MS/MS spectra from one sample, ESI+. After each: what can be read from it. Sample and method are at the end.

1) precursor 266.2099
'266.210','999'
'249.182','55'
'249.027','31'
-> The ion is C14H29NNaO2+. This ion alone may not settle the call. tR 323 s.

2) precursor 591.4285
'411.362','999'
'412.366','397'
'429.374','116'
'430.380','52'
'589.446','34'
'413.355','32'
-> Likely formula C35H58O7 ([M+H]+, ion C35H59O7+). tR 429 s.
Chance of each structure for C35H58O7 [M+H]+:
- CCC(CCC(C)C1CCC2C3C(=O)C=C4CC(OC5OC(CO)C(O)C(O)C5O)CCC4(C)C3CCC12C)C(C)C 47%
- not listed 53%

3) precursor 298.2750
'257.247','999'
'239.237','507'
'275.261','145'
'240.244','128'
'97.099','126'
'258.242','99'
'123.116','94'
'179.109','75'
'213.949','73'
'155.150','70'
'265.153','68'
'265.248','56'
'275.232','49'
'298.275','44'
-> The ion is C18H36NO2+. tR 452 s.

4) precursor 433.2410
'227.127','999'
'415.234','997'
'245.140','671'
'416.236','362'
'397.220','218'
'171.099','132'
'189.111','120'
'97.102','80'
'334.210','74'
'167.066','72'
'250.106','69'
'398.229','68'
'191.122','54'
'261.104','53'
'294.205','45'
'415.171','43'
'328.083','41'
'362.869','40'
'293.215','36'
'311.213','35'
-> Fragments: 415.234 C21H35O8+, 227.127 C12H19O4+. Tentative composition C21H37O9+. tR 267 s.

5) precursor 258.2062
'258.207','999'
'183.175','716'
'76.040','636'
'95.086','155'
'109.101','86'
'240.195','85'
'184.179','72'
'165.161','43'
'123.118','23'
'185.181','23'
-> The ion is C14H28NO3+. tR 328 s.

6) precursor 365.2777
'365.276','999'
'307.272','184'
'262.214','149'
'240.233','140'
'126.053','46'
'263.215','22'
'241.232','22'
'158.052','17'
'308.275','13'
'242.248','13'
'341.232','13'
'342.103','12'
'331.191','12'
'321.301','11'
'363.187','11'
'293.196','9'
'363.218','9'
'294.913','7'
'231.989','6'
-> Lauramidopropyl betaine, CCCCCCCCCCCC(=O)NCCC[N+](C)(C)CC(=O)[O-] or a close isomer (C19H38N2O3, [M+Na]+). tR 283 s.
Chance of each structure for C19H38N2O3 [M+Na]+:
- Lauramidopropyl betaine, CCCCCCCCCCCC(=O)NCCC[N+](C)(C)CC(=O)[O-] 91%
- not listed 9%

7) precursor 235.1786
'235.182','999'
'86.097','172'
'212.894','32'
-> Likely formula C14H22N2O ([M+H]+, ion C14H23N2O+). tR 342 s.

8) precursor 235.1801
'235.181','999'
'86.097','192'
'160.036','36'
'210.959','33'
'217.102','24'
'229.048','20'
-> Likely formula C14H22N2O ([M+H]+, ion C14H23N2O+). tR 192 s.

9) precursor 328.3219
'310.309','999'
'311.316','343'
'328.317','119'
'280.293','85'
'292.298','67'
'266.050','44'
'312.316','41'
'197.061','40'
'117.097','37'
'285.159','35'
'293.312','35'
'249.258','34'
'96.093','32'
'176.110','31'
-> The ion is C20H42NO2+. tR 359 s.
Chance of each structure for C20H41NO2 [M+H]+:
- N,N-Dimethylsphingosine, CCCCCCCCCCCCCC=CC(O)C(CO)N(C)C 12%
- 2-(methylamino)nonadec-4-ene-1,3-diol, CCCCCCCCCCCCCCC=CC(O)C(CO)NC 8%
- not listed 80%

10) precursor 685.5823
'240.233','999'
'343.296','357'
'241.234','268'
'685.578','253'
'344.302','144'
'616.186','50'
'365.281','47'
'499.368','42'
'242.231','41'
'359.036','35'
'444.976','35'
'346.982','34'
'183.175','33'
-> The ion is C38H77N4O6+. tR 284 s.
Chance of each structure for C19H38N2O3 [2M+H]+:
- Lauramidopropyl betaine, CCCCCCCCCCCC(=O)NCCC[N+](C)(C)CC(=O)[O-] 30%
- not listed 70%

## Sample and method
Sample origin: Homo sapiens
Instrument: maXis
Preparation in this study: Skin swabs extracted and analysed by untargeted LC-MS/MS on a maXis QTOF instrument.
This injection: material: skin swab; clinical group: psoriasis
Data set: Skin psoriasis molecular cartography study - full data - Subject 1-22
